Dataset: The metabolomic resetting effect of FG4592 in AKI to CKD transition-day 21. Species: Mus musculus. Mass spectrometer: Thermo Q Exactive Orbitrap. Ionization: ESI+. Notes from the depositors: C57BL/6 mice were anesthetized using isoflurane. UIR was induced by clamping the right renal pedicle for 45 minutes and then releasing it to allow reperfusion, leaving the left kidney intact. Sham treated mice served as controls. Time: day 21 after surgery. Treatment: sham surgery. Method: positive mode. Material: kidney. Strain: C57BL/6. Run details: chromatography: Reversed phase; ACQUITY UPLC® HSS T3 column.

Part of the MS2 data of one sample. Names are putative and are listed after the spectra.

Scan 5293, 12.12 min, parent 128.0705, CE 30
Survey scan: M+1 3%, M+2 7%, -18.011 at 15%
128.071	1000 = C6H10NO2+ (precursor)
110.060	166 = C6H8NO+ (H2O lost)
110.024	107
105.073	87
100.076	239 = C5H10NO+ (CO lost)
87.044	76 = C4H7O2+ (C2H3N lost)
86.097	131
86.060	185 = C4H8NO+ (C2H2O lost)
85.007	83
84.045	331 = C4H6NO+ (C2H4O lost)
83.061	142
82.066	715 = C5H8N+ (CH2O2 lost)
69.070	209 = C5H9+ (CHNO2 lost)
55.055	133 = C4H7+ (C2H3NO2 lost)
Scan 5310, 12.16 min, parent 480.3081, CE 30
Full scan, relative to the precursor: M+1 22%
340.293	61
339.289	850 = C21H39O3+ (C2H8NO4P lost)
308.294	91
184.074	228 = C5H15NO4P+
155.010	96 = C3H8O5P+
104.107	1000 = C5H14NO+
97.101	53 = C7H13+
95.086	75 = C7H11+
88.040	80 = C3H6NO2+
86.097	129 = C5H12N+
81.070	59 = C6H9+
69.071	65 = C5H9+
62.061	153 = C2H8NO+
Scan 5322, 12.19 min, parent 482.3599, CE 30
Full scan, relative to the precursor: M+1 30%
482.361	43 = C24H53NO6P+ (precursor)
341.305	182
184.073	159 = C5H15NO4P+
125.000	41 = C2H6O4P+
104.107	1000 = C5H14NO+
86.097	75 = C5H12N+
Scan 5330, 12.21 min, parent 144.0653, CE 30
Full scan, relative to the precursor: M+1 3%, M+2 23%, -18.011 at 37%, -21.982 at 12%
144.065	370 = C6H10NO3+ (precursor)
127.039	63 = C6H7O3+ (NH3 lost)
125.023	81
121.966	624
102.092	193
102.055	100 = C4H8NO2+ (C2H2O lost)
99.044	346 = C5H7O2+ (CH3NO lost)
98.097	120
98.060	1000 = C5H8NO+ (CH2O2 lost)
88.024	71
85.029	62 = C4H5O2+ (C2H5NO lost)
71.050	52 = C4H7O+ (C2H3NO2 lost)
70.066	129 = C4H8N+ (C2H2O3 lost)
62.930	64
Scan 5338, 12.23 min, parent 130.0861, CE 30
113.964	102
96.010	174
87.004	547
84.081	43 = C5H10N+ (CH2O2 lost)
84.045	1000 = C4H6NO+ (C2H6O lost)
Scan 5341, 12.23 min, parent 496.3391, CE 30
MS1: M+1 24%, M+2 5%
184.073	1000 = C5H15NO4P+
104.107	64 = C5H14NO+
86.097	50 = C5H12N+
Scan 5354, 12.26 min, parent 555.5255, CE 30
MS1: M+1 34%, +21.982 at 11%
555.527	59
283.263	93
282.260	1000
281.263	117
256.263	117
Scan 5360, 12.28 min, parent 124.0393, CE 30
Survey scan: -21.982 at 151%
124.039	1000 = C6H6NO2+ (precursor)
112.040	45
108.045	17
107.061	36
97.040	21
97.029	53 = C5H5O2+ (HCN lost)
96.081	16
96.045	303 = C5H6NO+ (CO lost)
95.050	34
84.045	268
82.066	94
81.070	30
80.050	88 = C5H6N+ (CO2 lost)
79.055	17
Scan 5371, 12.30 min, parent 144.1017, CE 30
144.102	331 = C7H14NO2+ (precursor)
127.039	71
126.055	43
121.966	680
102.092	193 = C5H12NO+ (C2H2O lost)
102.055	94 = C4H8NO2+ (C3H6 lost)
99.044	348 = C5H7O2+ (C2H7N lost)
98.097	115 = C6H12N+ (CH2O2 lost)
98.060	1000 = C5H8NO+ (C2H6O lost)
85.029	61 = C4H5O2+ (C3H9N lost)
71.050	62 = C4H7O+ (C3H7NO lost)
70.066	113 = C4H8N+ (C3H6O2 lost)
62.930	73
Scan 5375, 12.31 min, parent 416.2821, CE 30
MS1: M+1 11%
291.268	43 = C20H35O+ (C2H7NO3S lost)
126.022	1000 = C2H8NO3S+
109.101	61 = C8H13+
95.086	87 = C7H11+
81.070	84 = C6H9+
Scan 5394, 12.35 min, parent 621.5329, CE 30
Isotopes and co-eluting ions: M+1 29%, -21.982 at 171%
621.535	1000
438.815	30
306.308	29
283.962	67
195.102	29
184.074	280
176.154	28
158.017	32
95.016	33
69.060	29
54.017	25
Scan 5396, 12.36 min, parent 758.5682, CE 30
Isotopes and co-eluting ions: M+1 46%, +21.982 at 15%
184.073	1000 = C5H15NO4P+
86.097	50 = C5H12N+
Scan 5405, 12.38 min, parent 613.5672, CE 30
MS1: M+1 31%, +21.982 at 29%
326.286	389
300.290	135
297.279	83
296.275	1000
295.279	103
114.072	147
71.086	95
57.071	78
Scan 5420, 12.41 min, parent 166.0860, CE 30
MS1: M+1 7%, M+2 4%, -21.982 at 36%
166.086	113 = C9H12NO2+ (precursor)
142.967	205
131.049	41 = C9H7O+ (H2O + NH3 lost)
121.084	51
120.081	1000 = C8H10N+ (CH2O2 lost)
Scan 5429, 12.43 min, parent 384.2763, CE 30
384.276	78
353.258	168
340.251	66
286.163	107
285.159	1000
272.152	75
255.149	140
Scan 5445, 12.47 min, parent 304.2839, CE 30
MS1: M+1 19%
304.285	1000 = C17H38NO3+ (precursor)
256.264	136 = C16H34NO+ (CH4O2 lost)
122.081	974 = C4H12NO3+ (C13H26 lost)
118.087	49 = C5H12NO2+ (C12H26O lost)
88.076	60 = C4H10NO+
86.061	73 = C4H8NO+
85.102	233 = C6H13+
74.061	397 = C3H8NO+
71.086	380 = C5H11+
58.066	180 = C3H8N+
57.071	350 = C4H9+
56.050	137 = C3H6N+
Scan 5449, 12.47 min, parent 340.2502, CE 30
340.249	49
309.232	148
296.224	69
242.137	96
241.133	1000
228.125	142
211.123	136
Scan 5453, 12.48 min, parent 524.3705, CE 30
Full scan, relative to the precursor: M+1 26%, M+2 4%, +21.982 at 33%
184.073	1000 = C5H15NO4P+
104.107	85 = C5H14NO+
86.097	56 = C5H12N+
Scan 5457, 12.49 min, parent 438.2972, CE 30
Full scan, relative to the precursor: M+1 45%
364.259	42
284.295	323 = C18H38NO+ (C3H7O5P lost)
267.288	118
266.284	1000 = C18H36N+ (C3H9O6P lost)
155.010	66 = C3H8O5P+
99.081	194
81.070	124 = C6H9+
Scan 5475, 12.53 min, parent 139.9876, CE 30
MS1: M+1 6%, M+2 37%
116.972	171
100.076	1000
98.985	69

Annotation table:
5293 (128.0705): Ion formula C6H10NO2+; adduct and structure open.
5310 (480.3081): Ion formula C23H47NO7P+; adduct and structure open. Likely class: Glycerophospholipids.
5322 (482.3599): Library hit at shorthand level: LPC O-16:0 | C24H52NO6P | [M+H]+. (ether lysophosphatidylcholine)
5330 (144.0653): Ion formula C6H10NO3+; adduct and structure open.
5338 (130.0861): Ion formula C6H12NO2+; adduct and structure open. Possibly formed in the source.
5341 (496.3391): Fragments are those of a lysophosphatidylcholine. Mass fits LPC 16:0, C24H50NO7P, as [M+H]+.
5354 (555.5255): No annotation.
5360 (124.0393): Ion formula C6H6NO2+; adduct and structure open.
Possible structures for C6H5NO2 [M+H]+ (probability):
- nicotinic acid, O=C(O)c1cccnc1 (0.30)
- not listed (0.70)
5371 (144.1017): Ion formula C7H14NO2+; adduct and structure open.
5375 (416.2821): Likely formula C22H41NO4S ([M+H]+, ion C22H42NO4S+). Likely class: Fatty Acyls.
5394 (621.5329): Unassigned.
5396 (758.5682): Level 3: PC 34:2 | C42H80NO8P | [M+H]+.
5405 (613.5672): Unassigned.
5420 (166.0860): Ion formula C9H12NO2+; adduct and structure open. Likely class: Carboxylic acids and derivatives.
5429 (384.2763): No annotation.
5445 (304.2839): Ion formula C17H38NO3+; adduct and structure open.
5449 (340.2502): No confident match or formula.
5453 (524.3705): Fragments are those of a lysophosphatidylcholine. Mass fits LPC 18:0, C26H54NO7P, as [M+H]+.
5457 (438.2972): C21H44NO6P, [M+H]+: LPE O-16:1 or an isomer (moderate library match). Belongs to ether lysophosphatidylethanolamine.
5475 (139.9876): No annotation.
